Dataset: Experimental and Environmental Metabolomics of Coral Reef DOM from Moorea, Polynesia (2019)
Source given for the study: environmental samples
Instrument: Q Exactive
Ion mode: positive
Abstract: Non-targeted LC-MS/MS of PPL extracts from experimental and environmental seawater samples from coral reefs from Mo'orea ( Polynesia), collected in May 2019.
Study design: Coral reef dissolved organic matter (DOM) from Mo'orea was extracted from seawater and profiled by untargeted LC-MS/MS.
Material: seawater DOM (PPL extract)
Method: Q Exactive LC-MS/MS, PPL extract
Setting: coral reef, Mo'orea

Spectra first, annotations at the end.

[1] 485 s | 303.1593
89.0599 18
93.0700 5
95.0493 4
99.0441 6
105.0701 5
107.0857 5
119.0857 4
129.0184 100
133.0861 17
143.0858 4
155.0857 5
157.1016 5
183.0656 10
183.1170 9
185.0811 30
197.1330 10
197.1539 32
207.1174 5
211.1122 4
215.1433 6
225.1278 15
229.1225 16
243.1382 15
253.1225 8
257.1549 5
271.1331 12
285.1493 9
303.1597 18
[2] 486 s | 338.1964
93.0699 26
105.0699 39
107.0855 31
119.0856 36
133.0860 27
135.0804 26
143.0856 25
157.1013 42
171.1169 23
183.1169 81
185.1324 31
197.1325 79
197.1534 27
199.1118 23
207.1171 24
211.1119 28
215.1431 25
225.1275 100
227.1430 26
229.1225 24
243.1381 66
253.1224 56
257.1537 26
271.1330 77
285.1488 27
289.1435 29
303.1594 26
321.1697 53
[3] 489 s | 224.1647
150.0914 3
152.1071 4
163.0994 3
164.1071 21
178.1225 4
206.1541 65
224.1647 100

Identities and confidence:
1 (303.1593): Tentative composition C18H23O4+.
Annotated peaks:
  93.0700 = C7H9+
  95.0493 = C6H7O+
  99.0441 = C5H7O2+
  105.0701 = C8H9+
  107.0857 = C8H11+
  119.0857 = C9H11+
  129.0184 = C5H5O4+
  143.0858 = C11H11+
  155.0857 = C12H11+
  157.1016 = C12H13+
  183.0656 = C9H11O4+
  183.1170 = C14H15+
  185.0811 = C9H13O4+
  197.1330 = C15H17+
  207.1174 = C16H15+ (loss of C2H8O4)
  211.1122 = C15H15O+ (loss of C3H8O3)
  215.1433 = C15H19O+ (loss of C3H4O3)
  225.1278 = C16H17O+ (loss of C2H6O3)
  229.1225 = C15H17O2+ (loss of C3H6O2)
  243.1382 = C16H19O2+ (loss of C2H4O2)
  253.1225 = C17H17O2+ (loss of CH6O2)
  257.1549 = C17H21O2+ (loss of CH2O2)
  271.1331 = C17H19O3+ (loss of CH4O)
  285.1493 = C18H21O3+ (loss of H2O)
  303.1597 = C18H23O4+ precursor
2 (338.1964): C18H28NO5+; most likely C18H24O5 as [M+NH4]+. No structure assigned. (p = 1.00).
Annotated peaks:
  93.0699 = C7H9+
  105.0699 = C8H9+
  107.0855 = C8H11+
  119.0856 = C9H11+
  135.0804 = C9H11O+
  143.0856 = C11H11+
  157.1013 = C12H13+
  171.1169 = C13H15+
  183.1169 = C14H15+
  185.1324 = C14H17+
  197.1325 = C15H17+
  197.1534 = C12H21O2+
  207.1171 = C16H15+
  211.1119 = C15H15O+
  215.1431 = C15H19O+
  225.1275 = C16H17O+
  227.1430 = C16H19O+
  229.1225 = C15H17O2+
  243.1381 = C16H19O2+ (loss of C2H9NO3)
  253.1224 = C17H17O2+ (loss of CH11NO3)
  257.1537 = C17H21O2+ (loss of CH7NO3)
  271.1330 = C17H19O3+ (loss of CH9NO2)
  285.1488 = C18H21O3+ (loss of 2 H2O + NH3)
  289.1435 = C17H21O4+ (loss of CH7NO)
  303.1594 = C18H23O4+ (loss of H2O + NH3)
  321.1697 = C18H25O5+ (loss of NH3)
3 (224.1647): C13H22NO2+; most likely C13H21NO2 as [M+H]+. No structure assigned.
Annotated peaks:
  150.0914 = C9H12NO+ (loss of C4H10O)
  152.1071 = C9H14NO+ (loss of C4H8O)
  164.1071 = C10H14NO+ (loss of C3H8O)
  178.1225 = C11H16NO+ (loss of C2H6O)
  206.1541 = C13H20NO+ (loss of H2O)
  224.1647 = C13H22NO2+ precursor
